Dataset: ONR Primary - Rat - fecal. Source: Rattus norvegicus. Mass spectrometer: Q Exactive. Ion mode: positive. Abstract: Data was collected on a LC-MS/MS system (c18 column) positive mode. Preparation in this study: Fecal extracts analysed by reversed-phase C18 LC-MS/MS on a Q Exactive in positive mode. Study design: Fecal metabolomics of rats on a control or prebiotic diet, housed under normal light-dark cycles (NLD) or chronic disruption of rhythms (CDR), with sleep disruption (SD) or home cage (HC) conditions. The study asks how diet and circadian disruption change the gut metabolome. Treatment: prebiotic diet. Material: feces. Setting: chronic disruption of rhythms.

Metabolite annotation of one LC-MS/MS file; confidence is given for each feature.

{"spectrumId": "F1", "pepmass": 225.1122, "z": "1+", "retentionTimeS": 202, "mass_to_charge": [81.070, 97.065, 137.060, 157.972, 161.097, 162.008, 169.102, 179.107, 195.157, 207.101], "ab": [6, 6, 100, 6, 22, 11, 11, 13, 6, 21], "annotation": ["C6H9+ (C6H8O4 lost)", "C6H9O+ (C6H8O3 lost)", "C8H9O2+ (C4H8O2 lost)", "", "C11H13O+ (CH2O2 + H2O lost)", "", "", "C11H15O2+ (CH2O2 lost)", "", "C12H15O3+ (H2O lost)"]}
Assignment: Ion C12H17O4+, likely [M+H]+ of C12H16O4; structure open.

{"spectrumId": "F2", "pepmass": 413.3049, "z": "1+", "retentionTimeS": 203, "mass_to_charge": [81.070, 109.101, 145.101, 157.102, 182.118, 251.180, 307.202, 377.284, 395.295, 413.305], "ab": [30, 34, 22, 22, 33, 36, 25, 55, 99, 100], "annotation": ["C6H9+", "C8H13+", "C11H13+", "C12H13+", "", "C19H23+ (C8H18O3 lost)", "", "C27H37O+ (2 H2O lost)", "C27H39O2+ (H2O lost)", "C27H41O3+ precursor"]}
Assignment: The ion is C27H41O3+.

{"spectrumId": "F3", "pepmass": 168.1020, "z": "1+", "retentionTimeS": 203, "mass_to_charge": [55.018, 84.960, 102.970, 108.081, 109.084, 150.091, 168.102], "ab": [2, 26, 4, 100, 3, 5, 17], "annotation": ["", "", "", "C7H10N+ (C2H4O2 lost)", "", "C9H12NO+ (H2O lost)", "C9H14NO2+ precursor"]}
Assignment: Ion C9H14NO2+, likely [M+H]+ of C9H13NO2; structure open.

{"spectrumId": "F4", "pepmass": 395.2946, "z": "1+", "retentionTimeS": 203, "mass_to_charge": [81.070, 109.101, 157.102, 171.117, 195.117, 209.133, 223.148, 251.180, 377.284, 395.295], "ab": [21, 25, 17, 13, 14, 12, 12, 25, 45, 100], "annotation": ["C6H9+", "C8H13+", "C12H13+", "C13H15+", "C15H15+", "C16H17+ (C11H22O2 lost)", "C17H19+ (C10H20O2 lost)", "C19H23+ (C8H16O2 lost)", "C27H37O+ (H2O lost)", "C27H39O2+ precursor"]}
Assignment: The ion is C27H39O2+. Likely class: Steroids and steroid derivatives.

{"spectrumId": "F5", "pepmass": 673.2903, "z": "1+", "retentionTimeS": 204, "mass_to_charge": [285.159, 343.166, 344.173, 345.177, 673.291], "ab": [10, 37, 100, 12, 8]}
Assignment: Not annotated.

{"spectrumId": "F6", "pepmass": 108.0807, "z": "1+", "retentionTimeS": 204, "mass_to_charge": [53.039, 65.039, 67.055, 79.055, 80.050, 81.070, 86.007, 91.055, 93.057, 108.081], "ab": [2, 2, 14, 10, 2, 7, 2, 8, 12, 100], "annotation": ["C4H5+ (C3H5N lost)", "C5H5+ (C2H5N lost)", "C5H7+ (C2H3N lost)", "C6H7+ (CH3N lost)", "C5H6N+ (C2H4 lost)", "C6H9+ (HCN lost)", "", "C7H7+ (NH3 lost)", "C6H7N+•", "C7H10N+ precursor"]}
Assignment: The ion is C7H10N+.

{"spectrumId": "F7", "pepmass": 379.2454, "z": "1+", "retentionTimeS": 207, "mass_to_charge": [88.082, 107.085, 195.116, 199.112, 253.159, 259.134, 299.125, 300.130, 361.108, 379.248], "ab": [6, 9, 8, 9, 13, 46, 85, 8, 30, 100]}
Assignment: No confident match or formula.

{"spectrumId": "F8", "pepmass": 374.1632, "z": "1+", "retentionTimeS": 208, "mass_to_charge": [213.128, 241.123, 259.133, 277.143, 293.120, 321.115, 339.126, 340.130, 357.138, 374.164], "ab": [9, 41, 52, 8, 8, 34, 100, 12, 11, 8], "annotation": ["C15H17O+ (C2H11NO5S lost)", "C16H17O2+ (CH11NO4S lost)", "C16H19O3+ (CH9NO3S lost)", "", "C16H21O3S+ (CH7NO3 lost)", "C17H21O4S+ (2 H2O + NH3 lost)", "C17H23O5S+ (H2O + NH3 lost)", "", "C17H25O6S+ (NH3 lost)", "C17H28NO6S+ precursor"]}
Assignment: Ion C17H28NO6S+, likely [M+NH4]+ of C17H24O6S; structure open.

{"spectrumId": "F9", "pepmass": 457.3400, "z": "1+", "retentionTimeS": 209, "mass_to_charge": [70.065, 72.081, 86.097, 91.912, 109.101, 185.165, 213.160, 245.186, 392.811, 440.661], "ab": [6, 22, 100, 7, 7, 42, 43, 24, 6, 6], "annotation": ["C4H8N+", "C4H10N+", "C5H12N+", "", "C8H13+", "C10H21N2O+", "C11H21N2O2+", "C12H25N2O3+", "", ""]}
Assignment: Ion C23H45N4O5+, likely [M+H]+ of C23H44N4O5; structure open.

{"spectrumId": "F10", "pepmass": 260.2219, "z": "1+", "retentionTimeS": 213, "mass_to_charge": [81.070, 95.086, 97.101, 109.101, 189.164, 215.144, 215.181, 224.201, 242.212, 260.222], "ab": [11, 10, 9, 9, 5, 5, 16, 84, 100, 51], "annotation": ["C6H9+ (C8H21NO3 lost)", "C7H11+ (C7H19NO3 lost)", "C7H13+ (C7H17NO3 lost)", "C8H13+ (C6H17NO3 lost)", "C14H21+ (H9NO3 lost)", "", "", "C14H26NO+ (2 H2O lost)", "C14H28NO2+ (H2O lost)", "C14H30NO3+ precursor"]}
Assignment: Ion C14H30NO3+, likely [M+H]+ of C14H29NO3; structure open.

{"spectrumId": "F11", "pepmass": 367.2472, "z": "1+", "retentionTimeS": 214, "mass_to_charge": [81.070, 95.086, 107.086, 147.117, 157.101, 267.173, 285.185, 313.217, 331.228, 349.238], "ab": [30, 46, 42, 46, 21, 35, 20, 50, 100, 36], "annotation": ["C6H9+", "C7H11+", "C8H11+", "C11H15+", "C12H13+", "", "C19H25O2+ (C2H10O3 lost)", "C21H29O2+ (3 H2O lost)", "C21H31O3+ (2 H2O lost)", "C21H33O4+ (H2O lost)"]}
Assignment: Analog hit: aphidicolin | CC1(CO)C(O)CCC2(C)C1CCC1CC3CC12CCC3(O)CO | [M+H-H2O]+ | delta +46.0055 | +CH2O2. Ion formula C21H35O5+. Treat the relationship as a lead only.

{"spectrumId": "F12", "pepmass": 349.2371, "z": "1+", "retentionTimeS": 216, "mass_to_charge": [95.086, 105.070, 285.186, 289.180, 295.205, 303.196, 313.213, 331.190, 331.228, 349.238], "ab": [25, 23, 23, 32, 21, 21, 21, 31, 24, 100], "annotation": ["C7H11+", "C8H9+", "C19H25O2+ (C2H8O2 lost)", "C18H25O3+ (C3H8O lost)", "C21H27O+ (3 H2O lost)", "C19H27O3+ (C2H6O lost)", "", "", "C21H31O3+ (H2O lost)", "C21H33O4+ precursor"]}
Assignment: The ion is C21H33O4+.
